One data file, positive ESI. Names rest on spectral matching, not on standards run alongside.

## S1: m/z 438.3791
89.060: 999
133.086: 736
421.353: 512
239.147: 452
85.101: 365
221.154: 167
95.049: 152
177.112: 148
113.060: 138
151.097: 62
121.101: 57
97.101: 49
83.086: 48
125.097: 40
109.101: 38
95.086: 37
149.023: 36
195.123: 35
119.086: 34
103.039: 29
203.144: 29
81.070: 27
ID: Likely formula C23H48O6 ([M+NH4]+, ion C23H52NO6+). Class: Organooxygen compounds. tR 11.0 min.
Possible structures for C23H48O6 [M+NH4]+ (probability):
2-[2-[2-[2-(2-tridecoxyethoxy)ethoxy]ethoxy]ethoxy]ethanol, CCCCCCCCCCCCCOCCOCCOCCOCCOCCO: 30%
other: 70%

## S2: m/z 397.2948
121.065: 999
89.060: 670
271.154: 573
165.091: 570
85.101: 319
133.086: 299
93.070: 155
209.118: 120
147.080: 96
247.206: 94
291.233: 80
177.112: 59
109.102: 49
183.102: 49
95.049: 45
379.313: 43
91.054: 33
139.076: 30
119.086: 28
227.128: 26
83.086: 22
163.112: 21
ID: Ion formula C23H41O5+; adduct and structure open. tR 10.8 min.

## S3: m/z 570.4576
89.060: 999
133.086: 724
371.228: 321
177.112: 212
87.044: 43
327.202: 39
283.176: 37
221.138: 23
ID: Likely formula C29H60O9 ([M+NH4]+, ion C29H64NO9+). Class: Organooxygen compounds. tR 11.1 min.
Possible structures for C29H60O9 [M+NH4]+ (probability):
CCCCCCCCCCCC(C)OCCOCCOCCOCCOCCOCCOCCOCCO: 26%
CCCCCCCCCCCCCOCCOCCOCCOCCOCCOCCOCCOCCO: 14%
CCCCCCCCCCC(CC)OCCOCCOCCOCCOCCOCCOCCOCCO (in silico): 4%
CCCCCCC(CCCCCC)OCCOCCOCCOCCOCCOCCOCCOCCO (in silico): 3%
other: 53%

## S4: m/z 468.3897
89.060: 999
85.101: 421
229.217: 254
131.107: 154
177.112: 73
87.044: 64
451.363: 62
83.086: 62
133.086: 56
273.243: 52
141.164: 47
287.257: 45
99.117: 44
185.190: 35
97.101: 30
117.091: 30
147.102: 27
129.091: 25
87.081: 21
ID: Likely formula C24H50O7 ([M+NH4]+, ion C24H54NO7+). Class: Organooxygen compounds. tR 10.8 min.

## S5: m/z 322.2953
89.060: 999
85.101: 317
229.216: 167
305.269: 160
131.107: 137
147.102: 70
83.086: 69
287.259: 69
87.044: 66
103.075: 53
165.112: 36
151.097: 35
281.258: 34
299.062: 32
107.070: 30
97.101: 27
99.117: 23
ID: Likely formula C17H36O4 ([M+NH4]+, ion C17H40NO4+). Class: Organooxygen compounds. tR 10.7 min.
Possible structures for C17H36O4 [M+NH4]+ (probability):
CCCCCCCCCCOCCOCCOCC(C)O (in silico): 16%
other: 84%

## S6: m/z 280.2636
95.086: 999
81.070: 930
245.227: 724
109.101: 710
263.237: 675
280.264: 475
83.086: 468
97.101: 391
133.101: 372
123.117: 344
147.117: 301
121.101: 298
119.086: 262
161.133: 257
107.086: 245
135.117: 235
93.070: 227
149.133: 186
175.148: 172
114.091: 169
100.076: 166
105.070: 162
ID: Ion formula C18H34NO+; adduct and structure open. Class: Fatty Acyls. tR 10.9 min.

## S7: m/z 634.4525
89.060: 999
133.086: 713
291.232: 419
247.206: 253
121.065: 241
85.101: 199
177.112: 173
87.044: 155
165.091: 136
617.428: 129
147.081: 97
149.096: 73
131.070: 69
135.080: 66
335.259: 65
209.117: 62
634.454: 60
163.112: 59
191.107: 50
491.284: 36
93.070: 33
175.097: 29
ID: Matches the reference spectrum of Nonoxynol-9. Formula C33H60O10, ion [M+NH4]+, structure CCCCCCCCCc1ccc(OCCOCCOCCOCCOCCOCCOCCOCCOCCO)cc1. (Phenol ethers). tR 10.8 min.

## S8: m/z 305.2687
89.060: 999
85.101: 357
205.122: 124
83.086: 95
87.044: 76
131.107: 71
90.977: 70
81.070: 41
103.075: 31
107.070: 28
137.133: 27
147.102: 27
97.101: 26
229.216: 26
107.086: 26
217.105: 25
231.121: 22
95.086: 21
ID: Likely formula C17H36O4 ([M+H]+, ion C17H37O4+). Class: Organooxygen compounds. tR 10.7 min.
Possible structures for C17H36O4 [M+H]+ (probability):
CCCCCCCCCCOCCOCCOCC(C)O (in silico): 17%
CCCCCCCCCCOCCOCCOCCCO (in silico): 3%
other: 80%

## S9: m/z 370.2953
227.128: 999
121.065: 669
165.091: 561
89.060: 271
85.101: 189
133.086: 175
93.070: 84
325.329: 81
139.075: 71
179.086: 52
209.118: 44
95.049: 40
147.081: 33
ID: Likely formula C21H36O4 ([M+NH4]+, ion C21H40NO4+). Class: Phenol ethers. tR 10.8 min.
Possible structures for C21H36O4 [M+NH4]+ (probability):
CCCCCCC(C)(C)c1ccc(OCCOCCOCCO)cc1: 29%
other: 71%

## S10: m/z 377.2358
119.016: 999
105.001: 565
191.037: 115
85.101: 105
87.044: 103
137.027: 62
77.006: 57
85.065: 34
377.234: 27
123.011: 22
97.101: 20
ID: Likely formula C19H36O5S ([M+H]+, ion C19H37O5S+). Class: Carboxylic acids and derivatives. tR 10.9 min.

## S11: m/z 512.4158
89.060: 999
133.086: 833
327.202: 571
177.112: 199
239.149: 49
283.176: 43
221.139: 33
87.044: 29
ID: Likely formula C26H54O8 ([M+NH4]+, ion C26H58NO8+). Class: Organooxygen compounds. tR 10.9 min.
Possible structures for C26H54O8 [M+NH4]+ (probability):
Dodecylheptaglycol, CCCCCCCCCCCCOCCOCCOCCOCCOCCOCCOCCO: 30%
CCCCCCCCCCC(C)OCCOCCOCCOCCOCCOCCOCCO (in silico): 5%
other: 65%

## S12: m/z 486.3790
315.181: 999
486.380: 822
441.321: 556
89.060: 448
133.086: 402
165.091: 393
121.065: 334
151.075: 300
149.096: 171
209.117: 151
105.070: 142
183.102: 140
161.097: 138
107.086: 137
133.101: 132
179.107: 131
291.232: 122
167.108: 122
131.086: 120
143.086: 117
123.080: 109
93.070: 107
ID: Likely formula C27H48O6 ([M+NH4]+, ion C27H52NO6+). tR 10.8 min.

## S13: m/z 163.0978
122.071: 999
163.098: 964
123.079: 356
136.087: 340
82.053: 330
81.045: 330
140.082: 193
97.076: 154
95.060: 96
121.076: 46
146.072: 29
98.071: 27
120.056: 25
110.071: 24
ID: Ion formula C8H11N4+; adduct and structure open. tR 11.1 min.

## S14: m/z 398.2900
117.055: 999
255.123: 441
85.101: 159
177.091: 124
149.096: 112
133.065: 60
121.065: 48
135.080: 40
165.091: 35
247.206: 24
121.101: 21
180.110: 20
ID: Likely formula C22H36O5 ([M+NH4]+, ion C22H40NO5+). Class: Phenol ethers. tR 11.1 min.

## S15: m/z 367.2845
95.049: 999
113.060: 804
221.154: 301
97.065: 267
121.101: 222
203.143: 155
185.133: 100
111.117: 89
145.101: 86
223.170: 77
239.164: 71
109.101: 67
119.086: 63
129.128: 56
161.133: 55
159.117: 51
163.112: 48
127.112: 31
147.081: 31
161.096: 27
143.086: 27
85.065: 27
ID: Ion formula C22H39O4+; adduct and structure open. tR 10.9 min.

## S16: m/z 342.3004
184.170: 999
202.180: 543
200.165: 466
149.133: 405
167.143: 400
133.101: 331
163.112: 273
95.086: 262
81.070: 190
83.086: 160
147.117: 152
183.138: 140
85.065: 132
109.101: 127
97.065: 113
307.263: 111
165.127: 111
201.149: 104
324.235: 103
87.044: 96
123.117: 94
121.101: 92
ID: Ion formula C20H40NO3+; adduct and structure open. tR 10.8 min.

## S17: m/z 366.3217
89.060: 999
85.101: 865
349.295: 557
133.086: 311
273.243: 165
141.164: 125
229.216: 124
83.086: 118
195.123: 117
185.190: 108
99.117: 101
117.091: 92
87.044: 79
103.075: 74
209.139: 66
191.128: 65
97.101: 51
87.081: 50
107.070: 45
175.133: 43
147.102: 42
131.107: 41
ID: Likely formula C19H40O5 ([M+NH4]+, ion C19H44NO5+). Class: Organooxygen compounds. tR 10.7 min.

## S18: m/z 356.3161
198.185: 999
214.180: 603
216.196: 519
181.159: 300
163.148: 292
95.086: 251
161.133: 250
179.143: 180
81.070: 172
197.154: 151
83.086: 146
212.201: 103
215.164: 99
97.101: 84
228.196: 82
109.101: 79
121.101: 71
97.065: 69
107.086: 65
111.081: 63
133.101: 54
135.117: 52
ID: Likely formula C21H41NO3 ([M+H]+, ion C21H42NO3+). tR 11.0 min.

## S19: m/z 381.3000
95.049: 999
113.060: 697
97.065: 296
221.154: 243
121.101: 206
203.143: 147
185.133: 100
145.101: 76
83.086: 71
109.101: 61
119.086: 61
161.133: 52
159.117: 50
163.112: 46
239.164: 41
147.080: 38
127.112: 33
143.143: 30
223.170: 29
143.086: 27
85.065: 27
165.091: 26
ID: Ion formula probably C23H41O4+. tR 11.1 min.

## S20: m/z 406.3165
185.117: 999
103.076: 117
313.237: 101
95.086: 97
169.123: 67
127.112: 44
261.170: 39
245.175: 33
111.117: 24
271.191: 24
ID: Likely formula C21H40O6 ([M+NH4]+, ion C21H44NO6+). Class: Fatty Acyls. tR 10.9 min.

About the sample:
Source given for the study: environmental samples
Acquired on: Q Exactive
Run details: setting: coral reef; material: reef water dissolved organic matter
Study: Moorea2021 Diel PearlJam Recharge
Tags: Coral reefs, DOM
